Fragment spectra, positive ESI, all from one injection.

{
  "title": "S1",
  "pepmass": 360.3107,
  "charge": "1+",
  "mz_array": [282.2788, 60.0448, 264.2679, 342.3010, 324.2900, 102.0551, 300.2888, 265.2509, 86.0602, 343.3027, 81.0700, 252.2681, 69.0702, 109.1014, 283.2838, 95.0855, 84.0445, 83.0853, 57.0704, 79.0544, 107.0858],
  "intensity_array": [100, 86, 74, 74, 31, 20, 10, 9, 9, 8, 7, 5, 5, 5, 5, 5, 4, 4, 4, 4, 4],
  "ion": ["C18H36NO+ (C2H6O3 lost)", "C2H6NO+", "C18H34N+ (C2H8O4 lost)", "C20H40NO3+ (H2O lost)", "C20H38NO2+ (2 H2O lost)", "C4H8NO2+", "C18H38NO2+ (C2H4O2 lost)", "", "C4H8NO+", "", "C6H9+", "C17H34N+ (C3H8O4 lost)", "C5H9+", "C8H13+", "", "C7H11+", "C4H6NO+", "C6H11+", "C4H9+", "C6H7+", "C8H11+"]
}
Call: [M+H]+ of Cer 20:0;O3, C20H41NO4; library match, given at the level the spectrum supports. Compound class: ceramide. RT 381 s.

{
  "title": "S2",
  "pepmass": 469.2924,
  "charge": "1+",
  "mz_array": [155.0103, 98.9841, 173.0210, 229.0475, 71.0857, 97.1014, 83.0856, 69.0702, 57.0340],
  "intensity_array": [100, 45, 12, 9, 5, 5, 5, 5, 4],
  "ion": ["C3H8O5P+", "H4O4P+", "C3H10O6P+", "C6H14O7P+", "C5H11+", "C7H13+", "C6H11+", "C5H9+", "C3H5O+"]
}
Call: Lipid LPG O-16:1 (C22H45O8P, [M+H]+); chains and positions are not fixed. RT 398 s.

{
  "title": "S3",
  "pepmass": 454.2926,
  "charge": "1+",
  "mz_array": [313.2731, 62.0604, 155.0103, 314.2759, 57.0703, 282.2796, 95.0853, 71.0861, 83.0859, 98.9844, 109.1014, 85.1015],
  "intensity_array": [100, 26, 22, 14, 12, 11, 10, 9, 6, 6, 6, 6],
  "ion": ["C19H37O3+ (C2H8NO4P lost)", "C2H8NO+", "C3H8O5P+", "", "C4H9+", "C18H36NO+ (C3H9O6P lost)", "C7H11+", "C5H11+", "C6H11+", "H4O4P+", "C8H13+", "C6H13+"]
}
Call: lysophosphatidylethanolamine; LPE 16:0; C21H44NO7P; [M+H]+. RT 369 s.

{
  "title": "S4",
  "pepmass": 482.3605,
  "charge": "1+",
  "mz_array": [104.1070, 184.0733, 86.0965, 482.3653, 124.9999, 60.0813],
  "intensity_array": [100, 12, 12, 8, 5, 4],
  "ion": ["C5H14NO+", "C5H15NO4P+", "C5H12N+", "precursor", "C2H6O4P+", "C3H10N+"]
}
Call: C24H52NO6P, seen as [M+H]+: LPC O-16:0. Belongs to ether lysophosphatidylcholine. RT 383 s.

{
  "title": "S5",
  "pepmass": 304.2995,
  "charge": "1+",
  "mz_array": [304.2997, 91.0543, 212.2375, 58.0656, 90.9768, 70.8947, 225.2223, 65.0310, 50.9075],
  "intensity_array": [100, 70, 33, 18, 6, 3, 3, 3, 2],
  "ion": ["precursor", "C7H7+", "C14H30N+ (C7H8 lost)", "C3H8N+", "", "", "", "", ""]
}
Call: Benzododecinium, CCCCCCCCCCCC[N+](C)(C)Cc1ccccc1 or a close isomer (C21H38N, [M]+). Class: Benzene and substituted derivatives. RT 379 s.
Possible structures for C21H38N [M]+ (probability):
0.96 Benzododecinium, CCCCCCCCCCCC[N+](C)(C)Cc1ccccc1
0.04 none of these

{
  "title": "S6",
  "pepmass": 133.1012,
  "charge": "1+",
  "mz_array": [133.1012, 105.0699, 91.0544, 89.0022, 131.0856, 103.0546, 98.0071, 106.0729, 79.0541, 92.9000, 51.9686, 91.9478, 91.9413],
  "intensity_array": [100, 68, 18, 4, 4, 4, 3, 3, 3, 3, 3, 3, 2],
  "ion": ["precursor", "C8H9+ (C2H4 lost)", "C7H7+ (C3H6 lost)", "", "", "C8H7+ (C2H6 lost)", "", "", "C6H7+ (C4H6 lost)", "", "", "", ""]
}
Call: Composition C10H13+; not identified further. RT 384 s.

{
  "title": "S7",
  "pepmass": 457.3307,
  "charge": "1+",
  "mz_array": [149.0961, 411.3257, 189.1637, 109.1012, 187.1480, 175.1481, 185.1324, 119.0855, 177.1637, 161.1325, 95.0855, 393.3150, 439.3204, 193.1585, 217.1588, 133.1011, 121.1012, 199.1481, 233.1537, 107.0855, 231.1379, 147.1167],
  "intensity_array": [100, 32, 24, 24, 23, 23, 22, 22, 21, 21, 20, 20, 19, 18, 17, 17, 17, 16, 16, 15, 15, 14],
  "ion": ["C10H13O+", "C28H43O2+ (CH2O2 lost)", "C14H21+", "C8H13+", "C14H19+", "C13H19+", "C14H17+", "C9H11+", "C13H21+", "C12H17+", "C7H11+", "C28H41O+ (CH2O2 + H2O lost)", "C29H43O3+ (H2O lost)", "C13H21O+", "C15H21O+", "C10H13+", "C9H13+", "", "C15H21O2+", "C8H11+", "", "C11H15+"]
}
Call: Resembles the [M+H]+ spectrum of Betulonic acid (C=C(C)C1CCC2(C(=O)O)CCC3(C)C(CCC4C5(C)CCC(=O)C(C)(C)C5CCC43C)C12, m/z 455.3520); the precursor differs by +O -CH2. Formula C29H44O4, [M+H]+. The link is tentative. RT 365 s.

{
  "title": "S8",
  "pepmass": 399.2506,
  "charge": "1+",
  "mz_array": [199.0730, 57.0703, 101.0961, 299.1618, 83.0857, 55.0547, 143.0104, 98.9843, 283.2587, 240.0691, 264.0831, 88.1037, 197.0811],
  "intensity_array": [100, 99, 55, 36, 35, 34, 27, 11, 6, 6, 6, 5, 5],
  "ion": ["C6H16O5P+", "C4H9+", "C6H13O+", "C12H28O6P+ (C6H12O lost)", "C6H11+", "C4H7+", "C2H8O5P+", "H4O4P+", "", "", "", "", "C10H13O4+"]
}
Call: Best structure, with high confidence: Tri(butoxyethyl)phosphate, CCCCOCCOP(=O)(OCCOCCCC)OCCOCCCC (C18H39O7P, [M+H]+). Class: Organic phosphoric acids and derivatives. RT 390 s.
Possible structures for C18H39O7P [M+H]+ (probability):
0.97 Tri(butoxyethyl)phosphate, CCCCOCCOP(=O)(OCCOCCCC)OCCOCCCC
0.03 none of these

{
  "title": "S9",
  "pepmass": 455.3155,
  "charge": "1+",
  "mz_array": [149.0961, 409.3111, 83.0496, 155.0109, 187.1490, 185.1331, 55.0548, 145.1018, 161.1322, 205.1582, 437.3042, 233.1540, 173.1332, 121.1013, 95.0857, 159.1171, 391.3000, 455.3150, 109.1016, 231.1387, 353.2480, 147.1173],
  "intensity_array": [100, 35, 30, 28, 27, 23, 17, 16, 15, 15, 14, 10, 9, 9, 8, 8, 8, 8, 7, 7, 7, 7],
  "ion": ["C10H13O+", "C28H41O2+ (CH2O2 lost)", "C5H7O+", "", "C14H19+", "C14H17+", "C4H7+", "C11H13+", "C12H17+", "C14H21O+", "C29H41O3+ (H2O lost)", "C15H21O2+", "C13H17+", "C9H13+", "C7H11+", "C12H15+", "C28H39O+ (CH2O2 + H2O lost)", "precursor", "C8H13+", "C15H19O2+", "C24H33O2+ (C5H10O2 lost)", "C11H15+"]
}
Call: Composition C29H43O4+; not identified further. RT 387 s.

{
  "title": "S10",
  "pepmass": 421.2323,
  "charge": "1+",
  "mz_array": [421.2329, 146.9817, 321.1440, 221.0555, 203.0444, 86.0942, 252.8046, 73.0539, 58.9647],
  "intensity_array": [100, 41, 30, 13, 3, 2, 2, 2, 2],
  "ion": ["precursor", "C2H5NaO4P+", "C12H27NaO6P+ (C6H12O lost)", "C6H15NaO5P+", "C6H13NaO4P+", "", "", "", ""]
}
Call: C18H39NaO7P+; most likely C18H39O7P as [M+Na]+. No structure assigned. Class: Organic phosphoric acids and derivatives. RT 390 s.
Possible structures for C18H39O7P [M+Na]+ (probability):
0.17 Tri(butoxyethyl)phosphate, CCCCOCCOP(=O)(OCCOCCCC)OCCOCCCC
0.83 none of these

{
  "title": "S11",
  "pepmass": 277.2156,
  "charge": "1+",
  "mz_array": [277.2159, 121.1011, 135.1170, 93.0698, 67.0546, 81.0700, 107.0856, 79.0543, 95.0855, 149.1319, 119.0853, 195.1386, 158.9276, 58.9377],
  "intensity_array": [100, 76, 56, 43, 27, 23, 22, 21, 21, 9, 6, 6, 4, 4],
  "ion": ["precursor", "C9H13+ (C9H16O2 lost)", "C10H15+ (C8H14O2 lost)", "C7H9+ (C11H20O2 lost)", "C5H7+", "C6H9+ (C12H20O2 lost)", "C8H11+ (C10H18O2 lost)", "C6H7+ (C12H22O2 lost)", "C7H11+ (C11H18O2 lost)", "C11H17+ (C7H12O2 lost)", "C9H11+ (C9H18O2 lost)", "C12H19O2+ (C6H10 lost)", "", ""]
}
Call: Composition C18H29O2+; not identified further. Class: Fatty Acyls. RT 372 s.

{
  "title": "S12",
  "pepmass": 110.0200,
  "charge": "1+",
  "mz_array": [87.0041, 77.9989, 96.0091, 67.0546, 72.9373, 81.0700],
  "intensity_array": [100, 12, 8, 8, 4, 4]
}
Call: Unknown. RT 365 s.

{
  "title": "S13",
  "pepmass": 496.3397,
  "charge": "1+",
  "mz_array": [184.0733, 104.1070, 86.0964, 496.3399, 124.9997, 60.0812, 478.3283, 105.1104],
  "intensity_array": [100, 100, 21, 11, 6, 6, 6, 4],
  "ion": ["C5H15NO4P+", "C5H14NO+", "C5H12N+", "precursor", "C2H6O4P+", "C3H10N+", "C24H49NO6P+ (H2O lost)", ""]
}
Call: [M+H]+ of LPC 16:0, C24H50NO7P (rule-based lipid annotation). RT 378 s.

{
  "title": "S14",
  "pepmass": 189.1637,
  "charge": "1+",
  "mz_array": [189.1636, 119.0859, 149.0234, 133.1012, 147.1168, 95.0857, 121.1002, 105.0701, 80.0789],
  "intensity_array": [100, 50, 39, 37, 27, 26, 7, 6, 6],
  "ion": ["precursor", "C9H11+ (C5H10 lost)", "", "C10H13+ (C4H8 lost)", "C11H15+ (C3H6 lost)", "C7H11+ (C7H10 lost)", "C9H13+ (C5H8 lost)", "C8H9+ (C6H12 lost)", ""]
}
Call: Composition C14H21+; not identified further. RT 378 s.

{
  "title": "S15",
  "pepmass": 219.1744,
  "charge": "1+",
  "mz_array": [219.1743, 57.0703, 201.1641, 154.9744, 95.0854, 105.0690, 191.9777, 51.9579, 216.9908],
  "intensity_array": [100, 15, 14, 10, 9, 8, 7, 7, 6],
  "ion": ["precursor", "C4H9+ (C11H14O lost)", "C15H21+ (H2O lost)", "", "C7H11+ (C8H12O lost)", "C8H9+ (C7H14O lost)", "", "", ""]
}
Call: Composition C15H23O+; not identified further. RT 394 s.
Possible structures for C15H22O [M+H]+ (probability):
0.11 CC1CCC2C(C)(C)C3CC12CC=C3C=O
0.08 pentalen-13-al, CC1CCC2C(C=O)=CC3CC(C)(C)CC132
0.04 CC(C)Cc1ccc2c(c1)C(O)CCCC2
0.77 none of these

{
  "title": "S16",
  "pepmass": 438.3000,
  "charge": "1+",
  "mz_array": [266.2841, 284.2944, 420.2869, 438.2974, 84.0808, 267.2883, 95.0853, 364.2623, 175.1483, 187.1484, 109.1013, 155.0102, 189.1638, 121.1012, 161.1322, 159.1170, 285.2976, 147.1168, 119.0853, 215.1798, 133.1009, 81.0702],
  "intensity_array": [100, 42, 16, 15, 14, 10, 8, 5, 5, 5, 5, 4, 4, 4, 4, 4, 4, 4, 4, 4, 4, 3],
  "ion": ["C18H36N+ (C3H9O6P lost)", "C18H38NO+ (C3H7O5P lost)", "C21H43NO5P+ (H2O lost)", "precursor", "C5H10N+", "", "C7H11+", "C18H39NO4P+ (C3H6O2 lost)", "C13H19+", "C14H19+", "C8H13+", "C3H8O5P+", "C14H21+", "C9H13+", "C12H17+", "C12H15+", "", "", "", "", "", ""]
}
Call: Lipid LPE O-16:1 (C21H44NO6P, [M+H]+); chains and positions are not fixed. RT 382 s.

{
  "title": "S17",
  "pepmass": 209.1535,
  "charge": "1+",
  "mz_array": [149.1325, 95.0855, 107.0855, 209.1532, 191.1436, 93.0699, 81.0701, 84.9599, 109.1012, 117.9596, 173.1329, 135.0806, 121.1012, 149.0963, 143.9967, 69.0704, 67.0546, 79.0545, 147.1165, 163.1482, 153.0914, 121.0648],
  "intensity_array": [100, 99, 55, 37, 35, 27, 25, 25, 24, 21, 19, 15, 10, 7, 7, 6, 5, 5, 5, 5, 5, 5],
  "ion": ["C11H17+ (C2H4O2 lost)", "C7H11+ (C6H10O2 lost)", "C8H11+ (C5H10O2 lost)", "precursor", "C13H19O+ (H2O lost)", "C7H9+ (C6H12O2 lost)", "C6H9+ (C7H12O2 lost)", "", "C8H13+ (C5H8O2 lost)", "", "C13H17+ (2 H2O lost)", "C9H11O+ (C4H10O lost)", "C9H13+ (C4H8O2 lost)", "C10H13O+ (C3H8O lost)", "", "C5H9+ (C8H12O2 lost)", "C5H7+ (C8H14O2 lost)", "C6H7+ (C7H14O2 lost)", "C11H15+ (C2H6O2 lost)", "C12H19+ (CH2O2 lost)", "C9H13O2+ (C4H8 lost)", "C8H9O+ (C5H12O lost)"]
}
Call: Composition C13H21O2+; not identified further. RT 402 s.

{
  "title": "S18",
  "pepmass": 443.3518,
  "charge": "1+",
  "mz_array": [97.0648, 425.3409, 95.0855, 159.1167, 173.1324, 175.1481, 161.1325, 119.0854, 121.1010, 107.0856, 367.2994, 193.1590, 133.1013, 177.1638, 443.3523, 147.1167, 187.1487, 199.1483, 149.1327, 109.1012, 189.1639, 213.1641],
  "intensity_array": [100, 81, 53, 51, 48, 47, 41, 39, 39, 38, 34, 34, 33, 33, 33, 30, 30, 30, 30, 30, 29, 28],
  "ion": ["", "C29H45O2+ (H2O lost)", "C7H11+", "C12H15+", "C13H17+", "C13H19+", "C12H17+", "C9H11+", "C9H13+", "C8H11+", "", "C13H21O+", "C10H13+", "C13H21+", "precursor", "C11H15+", "C14H19+", "C15H19+", "C11H17+", "C8H13+", "C14H21+", "C16H21+"]
}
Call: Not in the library, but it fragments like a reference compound (C=C(C)C1CCC2(C(=O)O)CCC3(C)C(CCC4C5(C)CCC(=O)C(C)(C)C5C(O)CC43C)C12) offset by -27.9949 = -CO. So [M+H]+ of C29H46O3. The link is tentative. RT 385 s.

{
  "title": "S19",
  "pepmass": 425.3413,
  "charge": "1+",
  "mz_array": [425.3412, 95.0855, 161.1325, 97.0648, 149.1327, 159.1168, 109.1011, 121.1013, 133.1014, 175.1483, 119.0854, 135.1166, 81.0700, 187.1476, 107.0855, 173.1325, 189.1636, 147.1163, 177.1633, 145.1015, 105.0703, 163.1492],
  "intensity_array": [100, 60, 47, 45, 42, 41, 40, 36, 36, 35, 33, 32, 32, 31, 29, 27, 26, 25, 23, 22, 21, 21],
  "ion": ["precursor", "C7H11+", "C12H17+", "C6H9O+", "C11H17+", "C12H15+", "C8H13+", "C9H13+", "C10H13+", "C13H19+", "C9H11+", "C10H15+", "C6H9+", "C14H19+", "C8H11+", "C13H17+", "C14H21+", "C11H15+", "C13H21+", "C11H13+", "C8H9+", ""]
}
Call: Composition C29H45O2+; not identified further. Co-elutes with S18, which gives this ion as a fragment: possibly formed in the source. RT 386 s.

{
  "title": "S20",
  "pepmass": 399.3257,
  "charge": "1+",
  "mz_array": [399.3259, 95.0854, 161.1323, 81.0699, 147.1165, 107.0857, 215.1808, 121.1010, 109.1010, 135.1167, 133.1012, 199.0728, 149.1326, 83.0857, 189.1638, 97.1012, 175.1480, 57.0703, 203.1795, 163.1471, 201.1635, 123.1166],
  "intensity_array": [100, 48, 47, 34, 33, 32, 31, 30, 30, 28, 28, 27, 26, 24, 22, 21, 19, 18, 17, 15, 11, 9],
  "ion": ["precursor", "C7H11+", "C12H17+", "C6H9+", "C11H15+", "C8H11+", "", "C9H13+", "C8H13+", "C10H15+", "C10H13+", "", "C11H17+", "C6H11+", "C14H21+", "C7H13+", "C13H19+", "C4H9+", "C15H23+ (C12H20O2 lost)", "C12H19+", "C15H21+ (C12H22O2 lost)", "C9H15+"]
}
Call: C27H43O2+; most likely C27H46O4 as [M+H-2H2O]+. No structure assigned. Class: Steroids and steroid derivatives. RT 399 s.
Possible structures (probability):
0.21 3beta,7beta-Dihydroxy-5beta-cholestan-26-oic acid, CC(CCCC(C)C1CCC2C3C(O)CC4CC(O)CCC4(C)C3CCC12C)C(=O)O as [M+H-2H2O]+
0.20 3-hydroxy-5-cholestenoic acid, CC(CCCC(C)C1CCC2C3CC=C4CC(O)CCC4(C)C3CCC12C)C(=O)O as [M+H-H2O]+
0.59 none of these

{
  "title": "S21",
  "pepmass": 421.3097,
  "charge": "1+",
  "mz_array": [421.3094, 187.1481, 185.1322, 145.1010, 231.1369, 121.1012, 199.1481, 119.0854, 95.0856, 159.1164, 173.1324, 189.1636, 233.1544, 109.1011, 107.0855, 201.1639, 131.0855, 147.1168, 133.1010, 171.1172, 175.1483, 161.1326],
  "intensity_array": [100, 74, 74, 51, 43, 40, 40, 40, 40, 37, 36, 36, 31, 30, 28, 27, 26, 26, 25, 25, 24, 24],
  "ion": ["precursor", "C14H19+", "C14H17+", "C11H13+", "", "C9H13+", "C15H19+", "C9H11+", "C7H11+", "C12H15+", "C13H17+", "C14H21+", "C15H21O2+ (C14H20 lost)", "C8H13+", "C8H11+", "C15H21+", "C10H11+", "C11H15+", "C10H13+", "C13H15+", "C13H19+", "C12H17+"]
}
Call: Composition C29H41O2+; not identified further. RT 365 s.

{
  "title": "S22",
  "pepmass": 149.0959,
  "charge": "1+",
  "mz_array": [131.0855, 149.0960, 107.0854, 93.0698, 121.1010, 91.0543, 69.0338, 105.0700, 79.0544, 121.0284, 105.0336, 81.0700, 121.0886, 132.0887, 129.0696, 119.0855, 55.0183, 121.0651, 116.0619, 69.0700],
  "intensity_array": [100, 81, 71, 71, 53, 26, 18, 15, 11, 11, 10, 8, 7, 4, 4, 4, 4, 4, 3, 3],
  "ion": ["C10H11+ (H2O lost)", "precursor", "C8H11+ (C2H2O lost)", "C7H9+ (C3H4O lost)", "C9H13+ (CO lost)", "C7H7+ (C3H6O lost)", "C4H5O+ (C6H8 lost)", "C8H9+ (C2H4O lost)", "C6H7+ (C4H6O lost)", "", "C7H5O+ (C3H8 lost)", "C6H9+ (C4H4O lost)", "", "", "", "", "", "", "", ""]
}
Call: Composition C10H13O+; not identified further. RT 365 s.

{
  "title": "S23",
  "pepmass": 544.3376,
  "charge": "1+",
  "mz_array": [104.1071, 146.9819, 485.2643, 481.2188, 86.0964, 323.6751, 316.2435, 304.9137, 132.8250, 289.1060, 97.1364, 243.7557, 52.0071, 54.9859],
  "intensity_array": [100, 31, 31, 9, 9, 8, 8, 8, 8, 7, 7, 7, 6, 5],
  "ion": ["C5H14NO+", "C2H5NaO4P+", "C23H43NaO7P+ (C3H9N lost)", "", "C5H12N+", "", "", "", "", "", "", "", "", ""]
}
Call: C26H52NNaO7P+; most likely C26H52NO7P as [M+Na]+. No structure assigned. Class: Glycerophospholipids. RT 384 s.

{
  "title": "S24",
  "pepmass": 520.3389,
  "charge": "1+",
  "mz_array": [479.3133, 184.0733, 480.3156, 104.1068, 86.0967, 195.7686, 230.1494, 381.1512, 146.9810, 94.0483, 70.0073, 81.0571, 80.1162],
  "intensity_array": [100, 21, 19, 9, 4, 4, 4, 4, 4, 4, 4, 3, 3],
  "ion": ["C24H48O7P+ (C2H3N lost)", "C5H15NO4P+", "", "C5H14NO+", "C5H12N+", "", "", "", "", "", "", "", ""]
}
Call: Composition C26H51NO7P+; not identified further. Class: Glycerophospholipids. RT 367 s.

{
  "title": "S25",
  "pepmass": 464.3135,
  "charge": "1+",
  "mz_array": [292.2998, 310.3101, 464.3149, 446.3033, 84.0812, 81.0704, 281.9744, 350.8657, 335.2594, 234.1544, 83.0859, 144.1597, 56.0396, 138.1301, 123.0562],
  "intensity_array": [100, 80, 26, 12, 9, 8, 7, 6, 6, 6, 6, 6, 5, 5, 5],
  "ion": ["C20H38N+ (C3H9O6P lost)", "C20H40NO+ (C3H7O5P lost)", "precursor", "C23H45NO5P+ (H2O lost)", "C5H10N+", "C6H9+", "", "", "", "", "C6H11+", "", "", "", ""]
}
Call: Lipid LPE O-18:2 (C23H46NO6P, [M+H]+); chains and positions are not fixed. RT 392 s.

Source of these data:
Organism or sample type: Rattus
MS platform: Q Exactive
Preparation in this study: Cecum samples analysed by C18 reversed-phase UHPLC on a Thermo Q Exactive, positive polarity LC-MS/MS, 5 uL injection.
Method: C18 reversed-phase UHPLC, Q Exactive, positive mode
Material: cecum
Dataset: SEED - Rat Cecum
